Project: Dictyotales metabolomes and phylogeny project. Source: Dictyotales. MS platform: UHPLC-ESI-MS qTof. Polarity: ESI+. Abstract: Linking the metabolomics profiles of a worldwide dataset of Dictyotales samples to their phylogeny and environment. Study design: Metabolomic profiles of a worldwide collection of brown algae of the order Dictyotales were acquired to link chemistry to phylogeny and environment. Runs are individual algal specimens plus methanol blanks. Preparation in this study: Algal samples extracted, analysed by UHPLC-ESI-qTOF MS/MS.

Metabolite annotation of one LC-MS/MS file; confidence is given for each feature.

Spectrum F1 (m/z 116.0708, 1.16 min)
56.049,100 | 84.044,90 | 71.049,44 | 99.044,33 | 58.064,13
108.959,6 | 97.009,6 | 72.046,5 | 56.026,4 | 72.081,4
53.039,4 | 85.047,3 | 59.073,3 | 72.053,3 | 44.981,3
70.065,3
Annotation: Ion C5H10NO2+, likely [M+H]+ of C5H9NO2; structure open.
Peak formulas, by exact mass: m/z 99.044 C5H7O2+; m/z 84.044 C4H6NO+; m/z 71.049 C4H7O+; m/z 58.064 C3H8N+; m/z 56.049 C3H6N+
Ranked candidates for C5H9NO2 [M+H]+: 2-methoxy-3,4-dihydro-2H-pyrrol-5-ol, COC1CCC(O)=N1 0.05; methyl (E)-4-aminobut-2-enoate, COC(=O)C=CCN 0.05; not listed 0.90

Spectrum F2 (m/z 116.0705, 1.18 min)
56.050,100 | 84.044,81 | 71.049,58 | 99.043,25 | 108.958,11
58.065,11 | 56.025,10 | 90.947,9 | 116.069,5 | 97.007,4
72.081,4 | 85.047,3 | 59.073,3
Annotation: Composition C5H10NO2+; not identified further.
Peak formulas, by exact mass: m/z 116.069 precursor; m/z 99.043 C5H7O2+; m/z 84.044 C4H6NO+; m/z 71.049 C4H7O+; m/z 58.065 C3H8N+; m/z 56.050 C3H6N+

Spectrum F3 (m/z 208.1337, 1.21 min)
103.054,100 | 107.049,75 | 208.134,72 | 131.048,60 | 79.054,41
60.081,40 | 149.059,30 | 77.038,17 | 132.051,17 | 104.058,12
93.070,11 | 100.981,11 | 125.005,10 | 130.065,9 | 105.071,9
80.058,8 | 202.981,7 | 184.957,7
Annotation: Composition C12H18NO2+; not identified further.
Peak formulas, by exact mass: m/z 208.134 precursor; m/z 149.059 C9H9O2+; m/z 130.065 C9H8N+; m/z 107.049 C7H7O+; m/z 105.071 C8H9+; m/z 103.054 C8H7+; m/z 93.070 C7H9+; m/z 79.054 C6H7+; m/z 77.038 C6H5+; m/z 60.081 C3H10N+

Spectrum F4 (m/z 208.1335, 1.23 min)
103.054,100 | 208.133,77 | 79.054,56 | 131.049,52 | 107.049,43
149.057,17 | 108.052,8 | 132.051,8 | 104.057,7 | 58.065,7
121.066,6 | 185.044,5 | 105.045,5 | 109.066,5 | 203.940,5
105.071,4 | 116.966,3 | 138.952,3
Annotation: Composition C12H18NO2+; not identified further.
Peak formulas, by exact mass: m/z 208.133 precursor; m/z 131.049 C9H7O+; m/z 121.066 C8H9O+; m/z 107.049 C7H7O+; m/z 103.054 C8H7+; m/z 79.054 C6H7+; m/z 58.065 C3H8N+

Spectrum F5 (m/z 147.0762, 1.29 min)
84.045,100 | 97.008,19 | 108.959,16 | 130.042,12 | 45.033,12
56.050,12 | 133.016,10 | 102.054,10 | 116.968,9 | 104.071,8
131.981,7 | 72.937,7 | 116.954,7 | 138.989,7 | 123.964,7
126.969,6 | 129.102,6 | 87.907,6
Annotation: Composition C5H11N2O3+; not identified further.
Peak formulas, by exact mass: m/z 104.071 C4H10NO2+; m/z 102.054 C4H8NO2+; m/z 84.045 C4H6NO+; m/z 56.050 C3H6N+; m/z 45.033 C2H5O+
Ranked candidates for C5H10N2O3 [M+H]+: Glutamine, NC(=O)CCC(N)C(=O)O 0.24; not listed 0.76

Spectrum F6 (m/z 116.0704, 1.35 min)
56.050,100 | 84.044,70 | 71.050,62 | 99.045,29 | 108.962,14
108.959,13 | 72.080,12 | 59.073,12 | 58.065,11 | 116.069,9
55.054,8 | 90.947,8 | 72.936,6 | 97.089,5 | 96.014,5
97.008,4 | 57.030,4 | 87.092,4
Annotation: Ion C5H10NO2+, likely [M+H]+ of C5H9NO2; structure open.
Peak formulas, by exact mass: m/z 99.045 C5H7O2+; m/z 84.044 C4H6NO+; m/z 72.080 C4H10N+; m/z 71.050 C4H7O+; m/z 58.065 C3H8N+; m/z 56.050 C3H6N+; m/z 55.054 C4H7+
Ranked candidates for C5H9NO2 [M+H]+: 2-methoxy-3,4-dihydro-2H-pyrrol-5-ol, COC1CCC(O)=N1 0.05; methyl (E)-4-aminobut-2-enoate, COC(=O)C=CCN 0.05; not listed 0.90

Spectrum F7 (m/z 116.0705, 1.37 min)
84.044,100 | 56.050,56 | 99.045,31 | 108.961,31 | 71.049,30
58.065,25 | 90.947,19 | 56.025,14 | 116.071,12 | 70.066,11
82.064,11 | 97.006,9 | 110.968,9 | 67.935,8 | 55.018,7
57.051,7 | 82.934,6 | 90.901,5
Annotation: Ion C5H10NO2+, likely [M+H]+ of C5H9NO2; structure open.
Peak formulas, by exact mass: m/z 116.071 precursor; m/z 84.044 C4H6NO+; m/z 71.049 C4H7O+; m/z 70.066 C4H8N+; m/z 58.065 C3H8N+; m/z 56.050 C3H6N+; m/z 55.018 C3H3O+
Ranked candidates for C5H9NO2 [M+H]+: 2-methoxy-3,4-dihydro-2H-pyrrol-5-ol, COC1CCC(O)=N1 0.05; methyl (E)-4-aminobut-2-enoate, COC(=O)C=CCN 0.05; not listed 0.90

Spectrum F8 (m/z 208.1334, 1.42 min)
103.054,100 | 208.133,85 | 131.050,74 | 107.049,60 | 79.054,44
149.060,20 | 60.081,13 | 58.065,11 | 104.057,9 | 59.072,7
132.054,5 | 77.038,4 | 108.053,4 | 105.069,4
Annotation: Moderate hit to Phenylalanine betaine, C[N+](C)(C)C(Cc1ccccc1)C(=O)[O-]; C12H17NO2 as [M+H]+. The formula is firmer than the structure.
Peak formulas, by exact mass: m/z 208.133 precursor; m/z 131.050 C9H7O+; m/z 107.049 C7H7O+; m/z 103.054 C8H7+; m/z 79.054 C6H7+; m/z 77.038 C6H5+; m/z 60.081 C3H10N+; m/z 58.065 C3H8N+

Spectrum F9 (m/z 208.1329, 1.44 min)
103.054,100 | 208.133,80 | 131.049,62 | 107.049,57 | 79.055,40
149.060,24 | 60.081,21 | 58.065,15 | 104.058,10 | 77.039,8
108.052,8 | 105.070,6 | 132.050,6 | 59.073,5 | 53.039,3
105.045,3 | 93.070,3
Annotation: Tentative: Phenylalanine betaine (C12H17NO2, [M+H]+), C[N+](C)(C)C(Cc1ccccc1)C(=O)[O-], or a close isomer.
Peak formulas, by exact mass: m/z 208.133 precursor; m/z 131.049 C9H7O+; m/z 107.049 C7H7O+; m/z 103.054 C8H7+; m/z 79.055 C6H7+; m/z 77.039 C6H5+; m/z 60.081 C3H10N+; m/z 58.065 C3H8N+

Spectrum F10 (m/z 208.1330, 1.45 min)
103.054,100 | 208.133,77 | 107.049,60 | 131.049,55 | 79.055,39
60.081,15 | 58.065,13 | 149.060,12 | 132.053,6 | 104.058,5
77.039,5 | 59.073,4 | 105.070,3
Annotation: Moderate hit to Phenylalanine betaine, C[N+](C)(C)C(Cc1ccccc1)C(=O)[O-]; C12H17NO2 as [M+H]+. The formula is firmer than the structure.
Peak formulas, by exact mass: m/z 208.133 precursor; m/z 131.049 C9H7O+; m/z 107.049 C7H7O+; m/z 103.054 C8H7+; m/z 79.055 C6H7+; m/z 77.039 C6H5+; m/z 60.081 C3H10N+; m/z 58.065 C3H8N+

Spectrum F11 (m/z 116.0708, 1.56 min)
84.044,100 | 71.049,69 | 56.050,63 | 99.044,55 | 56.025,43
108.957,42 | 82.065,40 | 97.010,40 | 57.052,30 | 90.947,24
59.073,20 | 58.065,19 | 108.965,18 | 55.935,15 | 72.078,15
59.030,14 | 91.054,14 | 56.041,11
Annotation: Ion C5H10NO2+, likely [M+H]+ of C5H9NO2; structure open.
Peak formulas, by exact mass: m/z 99.044 C5H7O2+; m/z 84.044 C4H6NO+; m/z 71.049 C4H7O+; m/z 58.065 C3H8N+; m/z 56.050 C3H6N+
Ranked candidates for C5H9NO2 [M+H]+: 2-methoxy-3,4-dihydro-2H-pyrrol-5-ol, COC1CCC(O)=N1 0.05; methyl (E)-4-aminobut-2-enoate, COC(=O)C=CCN 0.05; not listed 0.90

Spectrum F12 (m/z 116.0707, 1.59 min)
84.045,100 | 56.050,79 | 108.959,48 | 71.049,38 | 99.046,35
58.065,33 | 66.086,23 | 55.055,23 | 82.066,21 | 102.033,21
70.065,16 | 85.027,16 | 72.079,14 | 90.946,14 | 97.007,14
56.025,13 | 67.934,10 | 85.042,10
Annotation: Ion C5H10NO2+, likely [M+H]+ of C5H9NO2; structure open.
Peak formulas, by exact mass: m/z 84.045 C4H6NO+; m/z 71.049 C4H7O+; m/z 70.065 C4H8N+; m/z 58.065 C3H8N+; m/z 56.050 C3H6N+; m/z 55.055 C4H7+
Ranked candidates for C5H9NO2 [M+H]+: 2-methoxy-3,4-dihydro-2H-pyrrol-5-ol, COC1CCC(O)=N1 0.05; methyl (E)-4-aminobut-2-enoate, COC(=O)C=CCN 0.05; not listed 0.90

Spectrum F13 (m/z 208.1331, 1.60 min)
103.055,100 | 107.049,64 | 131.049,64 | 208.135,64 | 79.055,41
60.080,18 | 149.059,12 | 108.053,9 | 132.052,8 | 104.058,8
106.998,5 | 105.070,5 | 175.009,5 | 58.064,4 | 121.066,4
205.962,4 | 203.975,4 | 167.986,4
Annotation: [M+H]+ of C12H17NO2. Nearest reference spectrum Phenylalanine betaine, C[N+](C)(C)C(Cc1ccccc1)C(=O)[O-]; the fit is partial, so an isomer is as likely.
Peak formulas, by exact mass: m/z 208.135 precursor; m/z 131.049 C9H7O+; m/z 107.049 C7H7O+; m/z 103.055 C8H7+; m/z 79.055 C6H7+; m/z 60.080 C3H10N+

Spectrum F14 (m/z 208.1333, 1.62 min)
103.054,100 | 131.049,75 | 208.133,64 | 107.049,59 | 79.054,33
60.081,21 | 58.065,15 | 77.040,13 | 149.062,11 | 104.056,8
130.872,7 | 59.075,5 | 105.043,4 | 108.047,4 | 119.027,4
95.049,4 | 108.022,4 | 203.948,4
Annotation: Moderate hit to Phenylalanine betaine, C[N+](C)(C)C(Cc1ccccc1)C(=O)[O-]; C12H17NO2 as [M+H]+. The formula is firmer than the structure.
Peak formulas, by exact mass: m/z 208.133 precursor; m/z 131.049 C9H7O+; m/z 107.049 C7H7O+; m/z 103.054 C8H7+; m/z 79.054 C6H7+; m/z 60.081 C3H10N+; m/z 58.065 C3H8N+

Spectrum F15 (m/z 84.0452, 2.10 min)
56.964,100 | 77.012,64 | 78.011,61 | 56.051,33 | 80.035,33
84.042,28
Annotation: No annotation.

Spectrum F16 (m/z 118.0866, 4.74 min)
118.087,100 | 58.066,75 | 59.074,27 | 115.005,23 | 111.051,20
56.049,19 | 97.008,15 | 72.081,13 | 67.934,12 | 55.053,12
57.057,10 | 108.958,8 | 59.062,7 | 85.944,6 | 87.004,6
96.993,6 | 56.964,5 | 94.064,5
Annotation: Composition C5H12NO2+; not identified further.
Peak formulas, by exact mass: m/z 118.087 precursor; m/z 72.081 C4H10N+; m/z 58.066 C3H8N+; m/z 56.049 C3H6N+; m/z 55.053 C4H7+

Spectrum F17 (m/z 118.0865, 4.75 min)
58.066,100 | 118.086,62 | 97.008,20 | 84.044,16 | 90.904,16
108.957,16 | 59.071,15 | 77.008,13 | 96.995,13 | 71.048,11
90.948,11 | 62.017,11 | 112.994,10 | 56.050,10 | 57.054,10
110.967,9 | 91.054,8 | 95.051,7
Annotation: Composition C5H12NO2+; not identified further.
Peak formulas, by exact mass: m/z 118.086 precursor; m/z 84.044 C4H6NO+; m/z 71.048 C4H7O+; m/z 58.066 C3H8N+

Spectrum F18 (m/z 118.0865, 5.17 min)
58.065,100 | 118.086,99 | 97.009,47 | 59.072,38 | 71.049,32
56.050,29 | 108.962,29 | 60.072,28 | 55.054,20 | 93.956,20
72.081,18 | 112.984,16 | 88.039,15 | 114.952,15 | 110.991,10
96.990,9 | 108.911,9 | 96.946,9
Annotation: Composition C5H12NO2+; not identified further. Class: Carboxylic acids and derivatives.
Peak formulas, by exact mass: m/z 118.086 precursor; m/z 88.039 C3H6NO2+; m/z 72.081 C4H10N+; m/z 71.049 C4H7O+; m/z 58.065 C3H8N+; m/z 56.050 C3H6N+; m/z 55.054 C4H7+

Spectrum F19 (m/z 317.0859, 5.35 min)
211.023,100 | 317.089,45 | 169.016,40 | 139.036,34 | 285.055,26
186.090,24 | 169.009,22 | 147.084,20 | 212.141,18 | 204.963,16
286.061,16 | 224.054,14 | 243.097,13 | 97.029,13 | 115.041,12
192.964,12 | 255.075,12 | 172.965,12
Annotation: No confident match or formula.

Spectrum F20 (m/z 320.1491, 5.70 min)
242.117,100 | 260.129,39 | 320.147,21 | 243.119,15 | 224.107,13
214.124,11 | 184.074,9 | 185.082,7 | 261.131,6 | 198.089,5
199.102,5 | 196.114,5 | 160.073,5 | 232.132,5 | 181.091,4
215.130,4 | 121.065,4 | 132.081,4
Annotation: Ion C17H22NO5+, likely [M+H]+ of C17H21NO5; structure open.
Peak formulas, by exact mass: m/z 320.147 precursor; m/z 260.129 C15H18NO3+; m/z 242.117 C15H16NO2+; m/z 224.107 C15H14NO+; m/z 185.082 C9H13O4+
